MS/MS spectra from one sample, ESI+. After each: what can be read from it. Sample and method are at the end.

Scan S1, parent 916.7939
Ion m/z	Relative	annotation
617.514	1.00	C39H69O5+
916.793	0.72	C57H106NO7+ precursor
601.519	0.53	C39H69O4+
603.535	0.46	C39H71O4+
899.769	0.42	C57H103O7+
619.529	0.40	C39H71O5+
615.499	0.28	C39H67O5+
881.758	0.20	C57H101O6+
599.503	0.13	C39H67O4+
Result: Likely formula C57H102O7 ([M+NH4]+, ion C57H106NO7+). Elutes at 9.6 min.

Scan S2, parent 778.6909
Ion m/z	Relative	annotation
481.425	1.00	C30H57O4+
575.502	0.65	C37H67O4+
505.425	0.64	C32H57O4+
778.690	0.60	C48H92NO6+ precursor
561.487	0.56	C36H65O4+
519.440	0.53	C33H59O4+
589.518	0.32	C38H69O4+
491.409	0.27	C31H55O4+
479.409	0.18	C30H55O4+
533.456	0.15	C34H61O4+
547.471	0.15	C35H63O4+
603.534	0.09	C39H71O4+
263.238	0.08	C18H31O+
522.523	0.07	C34H68NO2+
Result: Lipid: TG 45:2 (C48H88O6, [M+NH4]+). Elutes at 9.7 min.

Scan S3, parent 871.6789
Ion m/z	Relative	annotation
871.682	1.00	C55H92NaO6+ precursor
599.498	0.20	C37H68NaO4+
545.453	0.19	C33H62NaO4+
597.484	0.13	C37H66NaO4+
547.469	0.13	C33H64NaO4+
573.481	0.12
615.496	0.11
575.502	0.10
577.509	0.09
574.485	0.08
854.717	0.08
576.498	0.07
571.468	0.06	C35H64NaO4+
589.480	0.05
Result: Ion formula probably C55H92NaO6+. Elutes at 9.7 min.

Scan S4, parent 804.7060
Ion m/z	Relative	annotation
507.441	1.00	C32H59O4+
804.705	0.80	C50H94NO6+ precursor
601.518	0.69	C39H69O4+
505.425	0.63	C32H57O4+
587.503	0.26	C38H67O4+
519.441	0.22	C33H59O4+
545.455	0.18	C35H61O4+
561.487	0.16	C36H65O4+
787.679	0.15	C50H91O6+
533.455	0.14	C34H61O4+
559.471	0.14	C36H63O4+
547.472	0.13	C35H63O4+
573.487	0.13	C37H65O4+
531.440	0.12	C34H59O4+
Result: Lipid: TG 47:3 (C50H90O6, [M+NH4]+). Sum composition; the individual chains are not resolved. Elutes at 9.7 min.

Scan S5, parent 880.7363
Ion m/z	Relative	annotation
880.737	1.00	C56H98NO6+ precursor
607.529	0.13	C38H71O5+
559.471	0.12	C36H63O4+
571.470	0.11	C37H63O4+
599.499	0.09
573.485	0.09	C37H65O4+
863.715	0.07	C56H95O6+
597.485	0.06	C39H65O4+
551.501	0.04	C35H67O4+
583.469	0.04	C38H63O4+
623.504	0.03	C41H67O4+
533.455	0.03	C34H61O4+
561.491	0.03
575.504	0.02	C37H67O4+
Result: Composition C56H98NO6+; not identified further. Elutes at 9.8 min.

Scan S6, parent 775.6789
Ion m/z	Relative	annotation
775.680	1.00	C49H91O6+ precursor
495.442	0.36	C31H59O4+
575.504	0.24	C37H67O4+
519.437	0.24
603.536	0.14	C39H71O4+
547.475	0.14	C35H63O4+
757.671	0.12	C49H89O5+
493.431	0.07
491.413	0.06	C31H55O4+
481.435	0.04
501.466	0.04	C34H61O2+
773.267	0.04
313.277	0.04
551.502	0.03	C35H67O4+
Result: Likely formula C49H90O6 ([M+H]+, ion C49H91O6+). Elutes at 9.9 min.

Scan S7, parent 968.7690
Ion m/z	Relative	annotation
968.767	1.00	C63H102NO6+ precursor
603.531	0.33
647.500	0.14	C43H67O4+
623.504	0.10	C41H67O4+
951.742	0.07	C63H99O6+
651.530	0.06
951.802	0.06
601.518	0.05	C39H69O4+
669.534	0.04	C42H71NO5+•
621.486	0.04	C41H65O4+
629.550	0.03	C41H73O4+
649.509	0.02
339.288	0.02	C21H39O3+
605.550	0.02	C39H73O4+
Result: Lipid: TG 60:12 (C63H98O6, [M+NH4]+). Elutes at 9.9 min.

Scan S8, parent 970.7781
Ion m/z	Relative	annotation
970.784	1.00	C63H104NO6+ precursor
649.517	0.21	C43H69O4+
849.692	0.14
953.750	0.08
673.515	0.07
623.504	0.07	C41H67O4+
651.540	0.04
625.518	0.03	C41H69O4+
605.544	0.03
337.274	0.02	C21H37O3+
647.507	0.02	C43H67O4+
621.484	0.02
604.532	0.02	C38H70NO4+
603.533	0.02	C39H71O4+
Result: Likely formula C63H100O6 ([M+NH4]+, ion C63H104NO6+). Elutes at 9.9 min.

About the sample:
Species: Rattus norvegicus
Material: mammary gland fat pad
Method: QTOF positive mode
Dataset: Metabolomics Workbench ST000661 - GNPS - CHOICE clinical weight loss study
